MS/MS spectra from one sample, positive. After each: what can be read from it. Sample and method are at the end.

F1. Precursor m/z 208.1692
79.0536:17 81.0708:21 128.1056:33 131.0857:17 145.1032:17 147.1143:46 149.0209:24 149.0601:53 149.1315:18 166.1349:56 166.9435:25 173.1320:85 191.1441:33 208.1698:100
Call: The ion is C13H22NO+. (p = 0.96). Retention 3.1 min.
Peak formulas, by exact mass: 208.1698: precursor; 191.1441: C13H19O+ loss of NH3; 173.1320: C13H17+ loss of H2O + NH3; 149.1315: C11H17+ loss of C2H5NO; 131.0857: C10H11+ loss of C3H11NO; 81.0708: C6H9+; 79.0536: C6H7+

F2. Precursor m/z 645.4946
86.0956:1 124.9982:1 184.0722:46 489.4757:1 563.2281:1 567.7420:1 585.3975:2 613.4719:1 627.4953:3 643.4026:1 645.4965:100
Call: Level 3: SM 30:2;O2 | C35H69N2O6P | [M+H]+. Retention 3.8 min.
Peak formulas, by exact mass: 645.4965: precursor; 184.0722: C5H15NO4P+

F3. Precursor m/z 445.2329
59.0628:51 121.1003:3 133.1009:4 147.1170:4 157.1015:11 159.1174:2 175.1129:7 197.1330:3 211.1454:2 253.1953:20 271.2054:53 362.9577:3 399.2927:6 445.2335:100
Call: The ion is C24H33N2O6+. Another ion of the same compound would help confirm this. (p = 0.96). Retention 0.5 min.
Peak formulas, by exact mass: 445.2335: precursor; 271.2054: C19H27O+; 253.1953: C19H25+; 197.1330: C15H17+; 159.1174: C12H15+; 157.1015: C12H13+; 147.1170: C11H15+; 133.1009: C10H13+; 121.1003: C9H13+

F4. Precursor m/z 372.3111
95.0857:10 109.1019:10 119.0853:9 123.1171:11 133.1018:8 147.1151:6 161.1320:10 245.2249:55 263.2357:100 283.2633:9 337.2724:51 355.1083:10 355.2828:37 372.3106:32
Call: The ion is C21H42NO4+. Class: Fatty Acyls. (p = 1.00). Retention 2.3 min.
Peak formulas, by exact mass: 372.3106: precursor; 355.2828: C21H39O4+ loss of NH3; 337.2724: C21H37O3+ loss of H2O + NH3; 283.2633: C18H35O2+ loss of C3H7NO2; 263.2357: C18H31O+; 245.2249: C18H29+; 161.1320: C12H17+; 133.1018: C10H13+; 123.1171: C9H15+; 119.0853: C9H11+; 109.1019: C8H13+; 95.0857: C7H11+

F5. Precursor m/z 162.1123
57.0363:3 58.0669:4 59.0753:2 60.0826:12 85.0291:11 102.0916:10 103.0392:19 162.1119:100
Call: The ion is C7H16NO3+. Class: Organonitrogen compounds. (p = 1.00). Retention 0.4 min.
Peak formulas, by exact mass: 162.1119: precursor; 103.0392: C4H7O3+ loss of C3H9N; 102.0916: C5H12NO+ loss of C2H4O2; 85.0291: C4H5O2+ loss of C3H11NO

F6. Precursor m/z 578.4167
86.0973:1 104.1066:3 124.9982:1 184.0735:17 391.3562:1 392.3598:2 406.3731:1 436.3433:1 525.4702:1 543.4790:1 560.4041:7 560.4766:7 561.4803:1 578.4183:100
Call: Fragments are those of a lysophosphatidylcholine. Mass fits LPC 22:1, C30H60NO7P, as [M+H]+. Retention 3.6 min.
Peak formulas, by exact mass: 578.4183: precursor; 560.4041: C30H59NO6P+ loss of H2O; 391.3562: C26H47O2+; 184.0735: C5H15NO4P+; 104.1066: C5H14NO+

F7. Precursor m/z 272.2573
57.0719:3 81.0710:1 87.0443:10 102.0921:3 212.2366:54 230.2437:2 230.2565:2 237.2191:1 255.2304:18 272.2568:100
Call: Likely formula C16H33NO2 ([M+H]+, ion C16H34NO2+). (p = 0.97). Retention 1.3 min.
Peak formulas, by exact mass: 272.2568: precursor; 255.2304: C16H31O2+ loss of NH3; 212.2366: C14H30N+ loss of C2H4O2; 102.0921: C5H12NO+; 87.0443: C4H7O2+
Possible structures for C16H33NO2 [M+H]+ (probability): CCCCCCCCCCCCNCCOC(C)=O (in silico): 13%; other: 87%

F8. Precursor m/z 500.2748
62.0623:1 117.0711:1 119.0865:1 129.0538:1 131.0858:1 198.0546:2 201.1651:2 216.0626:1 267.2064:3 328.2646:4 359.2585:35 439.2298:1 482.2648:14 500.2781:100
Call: LPE 20:5, C25H42NO7P, [M+H]+; lysophosphatidylethanolamine by its class-specific fragments. Retention 1.1 min.
Peak formulas, by exact mass: 500.2781: precursor; 482.2648: C25H41NO6P+ loss of H2O; 359.2585: C23H35O3+; 328.2646: C22H34NO+; 198.0546: C12H8NO2+

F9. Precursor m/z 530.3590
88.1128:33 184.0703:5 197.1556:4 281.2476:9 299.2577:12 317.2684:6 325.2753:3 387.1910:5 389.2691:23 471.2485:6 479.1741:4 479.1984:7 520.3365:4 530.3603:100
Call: Not annotated. Retention 1.3 min.

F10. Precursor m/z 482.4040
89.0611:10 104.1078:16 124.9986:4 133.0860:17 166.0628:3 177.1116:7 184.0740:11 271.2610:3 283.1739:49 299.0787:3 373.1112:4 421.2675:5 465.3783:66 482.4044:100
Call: The ion is C25H56NO7+. (p = 0.94). Retention 2.2 min.
Peak formulas, by exact mass: 482.4044: precursor; 465.3783: C25H53O7+ loss of NH3; 283.1739: C12H27O7+

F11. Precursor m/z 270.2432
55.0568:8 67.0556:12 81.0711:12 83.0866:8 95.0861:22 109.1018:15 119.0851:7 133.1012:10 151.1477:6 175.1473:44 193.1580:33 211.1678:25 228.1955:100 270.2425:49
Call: The ion is C16H32NO2+. (p = 0.98). Retention 3.3 min.
Peak formulas, by exact mass: 270.2425: precursor; 228.1955: C13H26NO2+ loss of C3H6; 211.1678: C13H23O2+ loss of C3H9N; 193.1580: C13H21O+ loss of C3H11NO; 175.1473: C13H19+ loss of C3H13NO2; 151.1477: C11H19+; 133.1012: C10H13+; 119.0851: C9H11+; 109.1018: C8H13+; 95.0861: C7H11+

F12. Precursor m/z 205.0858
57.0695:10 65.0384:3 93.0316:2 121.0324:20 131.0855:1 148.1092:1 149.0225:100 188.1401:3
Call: The ion is C12H13O3+. (p = 1.00). Retention 3.2 min.
Peak formulas, by exact mass: 149.0225: C8H5O3+ loss of C4H8; 57.0695: C4H9+

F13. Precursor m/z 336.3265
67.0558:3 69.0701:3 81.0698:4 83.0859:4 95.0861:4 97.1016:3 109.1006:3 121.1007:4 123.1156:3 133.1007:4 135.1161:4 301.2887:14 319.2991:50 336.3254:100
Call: The ion is C22H42NO+. (p = 0.99). Retention 3.9 min.
Peak formulas, by exact mass: 336.3254: precursor; 319.2991: C22H39O+ loss of NH3; 301.2887: C22H37+ loss of H2O + NH3; 135.1161: C10H15+; 133.1007: C10H13+; 121.1007: C9H13+; 109.1006: C8H13+; 97.1016: C7H13+; 95.0861: C7H11+; 83.0859: C6H11+; 81.0698: C6H9+; 69.0701: C5H9+

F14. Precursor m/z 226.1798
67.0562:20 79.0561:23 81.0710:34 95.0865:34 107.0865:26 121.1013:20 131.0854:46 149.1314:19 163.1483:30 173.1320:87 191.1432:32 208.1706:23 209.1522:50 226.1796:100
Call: The ion is C13H24NO2+. (p = 1.00). Retention 3.1 min.
Peak formulas, by exact mass: 226.1796: precursor; 209.1522: C13H21O2+ loss of NH3; 208.1706: C13H22NO+ loss of H2O; 191.1432: C13H19O+ loss of H2O + NH3; 173.1320: C13H17+ loss of 2 H2O + NH3; 163.1483: C12H19+ loss of CH5NO2; 149.1314: C11H17+ loss of C2H7NO2; 131.0854: C10H11+ loss of C3H13NO2; 121.1013: C9H13+; 107.0865: C8H11+; 95.0865: C7H11+

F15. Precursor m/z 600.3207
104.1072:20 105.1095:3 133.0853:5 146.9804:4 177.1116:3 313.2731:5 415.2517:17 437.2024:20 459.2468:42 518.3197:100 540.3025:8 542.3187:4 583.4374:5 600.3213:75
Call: Not annotated. Retention 1.5 min.

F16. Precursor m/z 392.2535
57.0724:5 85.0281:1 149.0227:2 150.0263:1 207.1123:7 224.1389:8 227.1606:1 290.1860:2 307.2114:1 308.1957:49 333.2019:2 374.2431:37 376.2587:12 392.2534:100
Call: Likely formula C21H33N3O4 ([M+H]+, ion C21H34N3O4+). Class: Benzene and substituted derivatives. (p = 0.95). Retention 0.7 min.
Peak formulas, by exact mass: 392.2534: precursor; 374.2431: C21H32N3O3+ loss of H2O; 308.1957: C16H26N3O3+ loss of C5H8O; 290.1860: C16H24N3O2+; 224.1389: C11H18N3O2+; 207.1123: C11H15N2O2+; 149.0227: C8H5O3+
Possible structures for C21H33N3O4 [M+H]+ (probability): CC(C)(C)C(=O)Nc1cc(NC(=O)C(C)(C)C)c(O)c(NC(=O)C(C)(C)C)c1 (in silico): 4%; CC(C)CC(=O)Nc1cc(NC(=O)CC(C)C)c(O)c(NC(=O)CC(C)C)c1 (in silico): 4%; CCCCC(=O)Nc1cc(NC(=O)CCCC)c(O)c(NC(=O)CCCC)c1 (in silico): 3%; other: 89%

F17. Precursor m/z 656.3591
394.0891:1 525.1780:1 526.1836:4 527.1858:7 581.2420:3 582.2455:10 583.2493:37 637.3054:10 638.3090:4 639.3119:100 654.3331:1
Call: Not annotated. Retention 2.6 min.

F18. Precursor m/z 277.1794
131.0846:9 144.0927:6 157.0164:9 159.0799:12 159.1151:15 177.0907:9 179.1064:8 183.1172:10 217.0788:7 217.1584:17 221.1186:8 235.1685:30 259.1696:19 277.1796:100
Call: The ion is C17H25O3+. (p = 0.97). Retention 1.0 min.
Peak formulas, by exact mass: 277.1796: precursor; 259.1696: C17H23O2+ loss of H2O; 235.1685: C15H23O2+ loss of C2H2O; 217.1584: C15H21O+ loss of C2H4O2; 183.1172: C14H15+ loss of C3H10O3; 179.1064: C11H15O2+ loss of C6H10O; 177.0907: C11H13O2+; 159.0799: C11H11O+; 144.0927: C11H12+•; 131.0846: C10H11+

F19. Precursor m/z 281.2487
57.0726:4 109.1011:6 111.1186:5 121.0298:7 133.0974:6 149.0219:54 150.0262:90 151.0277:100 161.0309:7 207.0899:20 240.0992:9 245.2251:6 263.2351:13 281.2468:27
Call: Unassigned. Retention 2.3 min.

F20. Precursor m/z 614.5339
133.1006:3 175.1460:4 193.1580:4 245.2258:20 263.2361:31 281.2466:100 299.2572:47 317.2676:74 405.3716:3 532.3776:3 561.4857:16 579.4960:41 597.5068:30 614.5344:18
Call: Likely formula C36H68O6 ([M+NH4]+, ion C36H72NO6+). (p = 0.91). Retention 2.9 min.
Peak formulas, by exact mass: 614.5344: precursor; 597.5068: C36H69O6+ loss of NH3; 579.4960: C36H67O5+ loss of H2O + NH3; 561.4857: C36H65O4+ loss of 2 H2O + NH3; 317.2676: C18H37O4+; 299.2572: C18H35O3+; 281.2466: C18H33O2+; 263.2361: C18H31O+; 245.2258: C18H29+

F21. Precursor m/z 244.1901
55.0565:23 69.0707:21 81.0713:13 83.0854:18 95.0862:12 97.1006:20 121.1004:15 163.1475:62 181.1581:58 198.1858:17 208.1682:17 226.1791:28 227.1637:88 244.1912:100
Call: The ion is C13H26NO3+. Class: Fatty Acyls. (p = 1.00). Retention 3.4 min.
Peak formulas, by exact mass: 244.1912: precursor; 227.1637: C13H23O3+ loss of NH3; 226.1791: C13H24NO2+ loss of H2O; 208.1682: C13H22NO+ loss of 2 H2O; 198.1858: C12H24NO+ loss of CH2O2; 181.1581: C12H21O+ loss of CH5NO2; 163.1475: C12H19+ loss of CH7NO3; 121.1004: C9H13+; 97.1006: C7H13+; 95.0862: C7H11+; 83.0854: C6H11+; 69.0707: C5H9+
Possible structures for C13H25NO3 [M+H]+ (probability): 13-amino-13-oxotridecanoic acid, NC(=O)CCCCCCCCCCCC(=O)O (in silico): 11%; other: 89%

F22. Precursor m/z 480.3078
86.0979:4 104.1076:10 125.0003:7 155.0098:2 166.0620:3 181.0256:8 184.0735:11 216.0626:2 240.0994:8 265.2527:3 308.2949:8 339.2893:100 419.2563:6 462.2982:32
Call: The ion is C23H47NO7P+. Class: Glycerophospholipids. (p = 1.00). Retention 1.9 min.
Peak formulas, by exact mass: 462.2982: C23H45NO6P+ loss of H2O; 419.2563: C21H40O6P+ loss of C2H7NO; 339.2893: C21H39O3+; 308.2949: C20H38NO+; 240.0994: C8H19NO5P+; 184.0735: C5H15NO4P+; 181.0256: C5H10O5P+; 125.0003: C2H6O4P+; 104.1076: C5H14NO+

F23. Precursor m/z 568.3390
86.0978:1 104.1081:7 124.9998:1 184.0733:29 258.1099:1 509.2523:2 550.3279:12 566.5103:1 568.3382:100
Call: Lipid: LPC 22:6 (C30H50NO7P, [M+H]+). Retention 1.3 min.
Peak formulas, by exact mass: 568.3382: precursor; 550.3279: C30H49NO6P+ loss of H2O; 184.0733: C5H15NO4P+; 124.9998: C2H6O4P+

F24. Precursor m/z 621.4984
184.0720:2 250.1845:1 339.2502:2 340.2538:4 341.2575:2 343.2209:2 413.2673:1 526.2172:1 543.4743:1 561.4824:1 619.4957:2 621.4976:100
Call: sphingomyelin; SM 28:0;O2; C33H69N2O6P; [M+H]+. Retention 3.5 min.

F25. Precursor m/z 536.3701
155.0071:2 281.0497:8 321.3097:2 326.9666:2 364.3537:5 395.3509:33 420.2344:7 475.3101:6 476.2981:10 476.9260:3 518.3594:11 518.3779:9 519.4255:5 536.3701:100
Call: [M+H]+ of LPE 22:1, C27H54NO7P (rule-based lipid annotation). Retention 3.6 min.
Peak formulas, by exact mass: 536.3701: precursor; 518.3594: C27H53NO6P+ loss of H2O; 395.3509: C25H47O3+

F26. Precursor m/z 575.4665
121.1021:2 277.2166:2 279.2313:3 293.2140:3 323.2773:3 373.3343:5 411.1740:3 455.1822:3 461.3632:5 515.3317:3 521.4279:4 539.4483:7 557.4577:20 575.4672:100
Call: The ion is C36H63O5+. (p = 0.92). Retention 2.3 min.
Peak formulas, by exact mass: 575.4672: precursor; 557.4577: C36H61O4+ loss of H2O; 539.4483: C36H59O3+ loss of 2 H2O; 461.3632: C29H49O4+; 279.2313: C18H31O2+; 277.2166: C18H29O2+; 121.1021: C9H13+

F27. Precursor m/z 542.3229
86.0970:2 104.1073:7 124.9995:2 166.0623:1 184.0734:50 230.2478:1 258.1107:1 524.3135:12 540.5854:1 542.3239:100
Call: lysophosphatidylcholine; LPC 20:5; C28H48NO7P; [M+H]+. Retention 1.0 min.
Peak formulas, by exact mass: 542.3239: precursor; 524.3135: C28H47NO6P+ loss of H2O; 184.0734: C5H15NO4P+; 124.9995: C2H6O4P+; 104.1073: C5H14NO+

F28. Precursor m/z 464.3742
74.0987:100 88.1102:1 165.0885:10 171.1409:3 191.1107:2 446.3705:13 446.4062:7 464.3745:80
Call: Unknown. Retention 3.4 min.

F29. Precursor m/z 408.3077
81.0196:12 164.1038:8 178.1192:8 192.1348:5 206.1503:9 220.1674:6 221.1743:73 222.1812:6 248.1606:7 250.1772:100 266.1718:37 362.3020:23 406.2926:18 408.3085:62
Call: Unknown. Retention 3.0 min.

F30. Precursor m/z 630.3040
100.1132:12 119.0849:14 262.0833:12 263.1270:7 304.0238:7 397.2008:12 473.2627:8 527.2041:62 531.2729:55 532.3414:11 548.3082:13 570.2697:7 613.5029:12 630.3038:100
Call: Not annotated. Retention 2.1 min.

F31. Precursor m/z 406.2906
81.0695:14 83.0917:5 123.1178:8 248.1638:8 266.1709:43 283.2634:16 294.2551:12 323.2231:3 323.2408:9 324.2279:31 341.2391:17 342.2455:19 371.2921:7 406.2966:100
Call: Unassigned. Retention 3.2 min.

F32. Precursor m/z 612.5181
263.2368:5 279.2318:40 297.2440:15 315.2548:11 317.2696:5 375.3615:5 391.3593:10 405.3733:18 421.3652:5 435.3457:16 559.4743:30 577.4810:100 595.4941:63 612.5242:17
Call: Likely formula C36H66O6 ([M+NH4]+, ion C36H70NO6+). (p = 0.85). Retention 2.6 min.
Peak formulas, by exact mass: 612.5242: precursor; 595.4941: C36H67O6+ loss of NH3; 577.4810: C36H65O5+ loss of H2O + NH3; 559.4743: C36H63O4+ loss of 2 H2O + NH3; 421.3652: C27H49O3+; 405.3733: C27H49O2+; 391.3593: C26H47O2+; 375.3615: C26H47O+; 317.2696: C18H37O4+; 297.2440: C18H33O3+; 279.2318: C18H31O2+; 263.2368: C18H31O+

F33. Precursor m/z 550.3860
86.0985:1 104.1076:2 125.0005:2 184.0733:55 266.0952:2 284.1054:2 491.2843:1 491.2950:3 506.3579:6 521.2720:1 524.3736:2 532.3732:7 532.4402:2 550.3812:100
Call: LPC 20:1, C28H56NO7P, [M+H]+; lysophosphatidylcholine by its class-specific fragments. Retention 2.4 min.
Peak formulas, by exact mass: 550.3812: precursor; 532.3732: C28H55NO6P+ loss of H2O; 506.3579: C26H53NO6P+ loss of C2H4O; 184.0733: C5H15NO4P+

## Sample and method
Species: Homo sapiens
Preparation in this study: Serum lipid extraction.
Sample metadata: method: LC-QTOF positive mode; material: serum; clinical group: benign multiple sclerosis
Project: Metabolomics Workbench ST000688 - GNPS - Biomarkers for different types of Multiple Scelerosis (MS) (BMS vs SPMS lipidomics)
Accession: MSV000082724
